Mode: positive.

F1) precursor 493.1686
#1 [137.024, 18] C7H5O3+
#2 [163.039, 10] C9H7O3+
#3 [177.053, 11] C8H10NaO3+
#4 [205.047, 172] C9H10NaO4+
#5 [212.075, 9]
#6 [266.076, 137] C11H15NaO6+•
#7 [267.084, 27] C11H16NaO6+
#8 [386.099, 8]
#9 [445.148, 18] C21H26NaO9+ loss of CH4O2
#10 [463.158, 8] C21H28NaO10+ loss of CH2O
#11 [493.168, 999] C22H30NaO11+ (precursor)
C22H30NaO11+; most likely C22H30O11 as [M+Na]+. No structure assigned. Confidence 0.97. Eluted at 3.5 min.
Candidates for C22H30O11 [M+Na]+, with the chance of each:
  COc1cc(C(O)C(CO)Oc2c(OC)cc(C(O)C(O)CO)cc2OC)cc(OC)c1O (in silico) 0.18
  other 0.82

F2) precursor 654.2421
#1 [85.029, 82] C4H5O2+
#2 [97.029, 54] C5H5O2+
#3 [129.055, 31]
#4 [163.039, 836] C9H7O3+
#5 [166.086, 152] C9H12NO2+
#6 [181.050, 55] C9H9O4+
#7 [182.081, 49] C9H12NO3+
#8 [184.097, 999] C9H14NO3+
#9 [190.086, 108] C11H12NO2+
#10 [196.097, 35]
#11 [208.097, 103] C11H14NO3+
#12 [226.107, 103] C11H16NO4+
#13 [232.097, 68] C13H14NO3+
#14 [250.107, 144] C13H16NO4+
#15 [276.124, 35]
#16 [292.118, 35]
#17 [294.133, 59] C15H20NO5+
#18 [310.129, 45] C15H20NO6+
#19 [312.144, 132] C15H22NO6+
#20 [325.092, 339] C15H17O8+
#21 [330.155, 186] C15H24NO7+
#22 [508.180, 48]
C30H40NO15+; most likely C30H39NO15 as [M+H]+. No structure assigned. Likely class: Cinnamic acids and derivatives. Confidence 0.98. Eluted at 3.9 min.

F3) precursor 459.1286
#1 [97.029, 58] C5H5O2+
#2 [123.044, 102] C7H7O2+
#3 [149.060, 31]
#4 [153.054, 35]
#5 [163.039, 999] C9H7O3+
#6 [165.055, 40] C9H9O3+
#7 [201.055, 39]
#8 [215.071, 41] C13H11O3+
#9 [231.065, 54] C13H11O4+
#10 [243.065, 31]
#11 [261.076, 37]
#12 [459.127, 112] C23H23O10+ (precursor)
The ion is C23H23O10+. Likely class: Cinnamic acids and derivatives. Confidence 0.98. Eluted at 4.1 min.

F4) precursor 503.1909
#1 [85.029, 64] C4H5O2+
#2 [137.060, 999] C8H9O2+
#3 [161.060, 221] C10H9O2+
#4 [175.075, 404] C11H11O2+
#5 [187.075, 137] C12H11O2+
#6 [191.143, 32]
#7 [199.075, 108] C13H11O2+
#8 [209.045, 38]
#9 [247.076, 43] C17H11O2+
#10 [251.107, 135] C17H15O2+
#11 [263.107, 35]
#12 [279.102, 202] C18H15O3+
#13 [291.101, 153] C19H15O3+
#14 [292.110, 39]
#15 [311.128, 441] C19H19O4+ loss of C7H12O6
#16 [323.128, 240] C20H19O4+ loss of C6H12O6
The ion is C26H31O10+. Confidence 1.00. Eluted at 4.4 min.

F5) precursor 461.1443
#1 [81.034, 35]
#2 [85.029, 50] C4H5O2+
#3 [97.029, 64] C5H5O2+
#4 [123.044, 54] C7H7O2+
#5 [127.039, 35]
#6 [137.060, 119] C8H9O2+
#7 [147.044, 749] C9H7O2+
#8 [153.055, 35]
#9 [161.060, 32]
#10 [163.039, 999] C9H7O3+
#11 [165.055, 283] C9H9O3+
#12 [189.055, 36]
#13 [245.081, 69] C14H13O4+
#14 [257.081, 37]
#15 [263.092, 36]
#16 [281.080, 313]
#17 [299.089, 86]
#18 [309.097, 44] C15H17O7+ loss of C8H8O3
#19 [399.236, 97]
#20 [417.211, 31]
#21 [443.135, 30]
#22 [443.226, 31]
The ion is C23H25O10+. Confidence 0.99. Eluted at 4.3 min.

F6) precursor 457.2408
#1 [85.065, 9] C5H9O+
#2 [121.029, 6]
#3 [163.039, 34] C9H7O3+
#4 [191.143, 6]
#5 [195.099, 12] C9H16NaO3+
#6 [201.037, 7]
#7 [203.053, 184] C6H12NaO6+
#8 [207.135, 13] C11H20NaO2+
#9 [209.153, 11]
#10 [277.178, 182] C15H26NaO3+ loss of C6H12O6
#11 [279.193, 41] C15H28NaO3+ loss of C6H10O6
#12 [295.060, 18]
#13 [413.178, 6]
#14 [457.241, 999] C21H38NaO9+ (precursor)
C21H38NaO9+; most likely C21H38O9 as [M+Na]+. No structure assigned. Confidence 0.97. Eluted at 4.4 min.

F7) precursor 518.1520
#1 [85.029, 180] C4H5O2+
#2 [96.892, 46]
#3 [97.029, 49] C5H5O2+
#4 [127.039, 97] C6H7O3+
#5 [140.187, 41]
#6 [145.050, 130] C6H9O4+
#7 [163.039, 509] C9H7O3+
#8 [164.042, 109]
#9 [203.034, 856] C11H7O4+
#10 [231.029, 66] C12H7O5+
#11 [261.040, 133] C13H9O6+
#12 [279.050, 357] C13H11O7+
#13 [291.050, 594] C14H11O7+
#14 [303.052, 69]
#15 [312.380, 42]
#16 [321.060, 195] C15H13O8+ loss of C6H15NO6
#17 [324.097, 49]
#18 [339.071, 999] C15H15O9+ loss of C6H13NO5
#19 [339.105, 40]
#20 [354.405, 51]
#21 [357.080, 79]
#22 [472.124, 61]
#23 [518.151, 161] C21H28NO14+ (precursor)
C21H28NO14+; most likely C21H24O14 as [M+NH4]+. No structure assigned. Confidence 0.97. Eluted at 3.4 min.

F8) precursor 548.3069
#1 [133.101, 623] C10H13+
#2 [137.096, 159] C9H13O+
#3 [149.133, 61] C11H17+
#4 [173.133, 33]
#5 [191.143, 999] C13H19O+
#6 [209.154, 629] C13H21O2+
The ion is C26H46NO11+. Confidence 0.99. Eluted at 4.5 min.

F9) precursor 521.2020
#1 [85.029, 55] C4H5O2+
#2 [131.049, 632] C9H7O+
#3 [137.060, 999] C8H9O2+
#4 [151.039, 40] C8H7O3+
#5 [151.075, 46] C9H11O2+
#6 [153.055, 82] C8H9O3+
#7 [159.081, 49] C11H11O+
#8 [161.059, 97] C10H9O2+
#9 [163.039, 156] C9H7O3+
#10 [163.075, 337] C10H11O2+
#11 [175.075, 215] C11H11O2+
#12 [177.055, 123] C10H9O3+
#13 [179.070, 38]
#14 [187.075, 176] C12H11O2+
#15 [189.091, 254] C12H13O2+
#16 [191.107, 171] C12H15O2+
#17 [201.091, 43] C13H13O2+
#18 [205.086, 32]
#19 [217.086, 119] C13H13O3+
#20 [219.101, 272] C13H15O3+
#21 [271.096, 70] C16H15O4+
#22 [279.101, 45]
#23 [291.102, 111]
#24 [311.128, 128] C19H19O4+
#25 [323.128, 194] C20H19O4+ loss of C6H14O7
#26 [325.143, 39]
#27 [337.091, 32]
#28 [341.138, 411] C20H21O5+ loss of C6H12O6
#29 [343.154, 79] C20H23O5+ loss of C6H10O6
#30 [521.200, 50] C26H33O11+ (precursor)
The ion is C26H33O11+. Confidence 1.00. Eluted at 3.8 min.

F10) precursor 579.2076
#1 [167.070, 999] C9H11O3+
#2 [173.060, 133] C11H9O2+
#3 [181.050, 208] C9H9O4+
#4 [205.086, 67] C12H13O3+
#5 [233.081, 255] C13H13O4+
#6 [235.096, 163] C13H15O4+
#7 [387.144, 652] C21H23O7+ loss of C7H12O6
#8 [417.154, 411] C22H25O8+ loss of C6H10O5
#9 [579.207, 891] C28H35O13+ (precursor)
The ion is C28H35O13+. Likely class: Lignan glycosides. Confidence 1.00. Eluted at 4.1 min.

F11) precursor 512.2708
#1 [79.055, 31]
#2 [85.029, 200] C4H5O2+
#3 [93.070, 420] C7H9+
#4 [95.086, 68] C7H11+
#5 [97.029, 41] C5H5O2+
#6 [107.086, 589] C8H11+
#7 [127.039, 87] C6H7O3+
#8 [135.117, 999] C10H15+
#9 [145.050, 202] C6H9O4+
#10 [153.128, 190] C10H17O+
#11 [163.060, 68] C6H11O5+
C22H42NO12+; most likely C22H38O12 as [M+NH4]+. No structure assigned. Confidence 0.99. Eluted at 3.9 min.

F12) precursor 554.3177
#1 [85.029, 75] C4H5O2+
#2 [95.086, 50] C7H11+
#3 [99.081, 45] C6H11O+
#4 [107.086, 39]
#5 [121.101, 77] C9H13+
#6 [145.050, 82] C6H9O4+
#7 [163.060, 32]
#8 [167.070, 31]
#9 [177.164, 999] C13H21+
#10 [195.174, 214] C13H23O+
#11 [207.139, 36]
#12 [208.142, 31]
#13 [213.185, 375] C13H25O2+
C25H48NO12+; most likely C25H44O12 as [M+NH4]+. No structure assigned. Confidence 0.99. Eluted at 3.9 min.

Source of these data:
Organism: Forsythia
Mass spectrometer: Orbitrap Fusion
Sample: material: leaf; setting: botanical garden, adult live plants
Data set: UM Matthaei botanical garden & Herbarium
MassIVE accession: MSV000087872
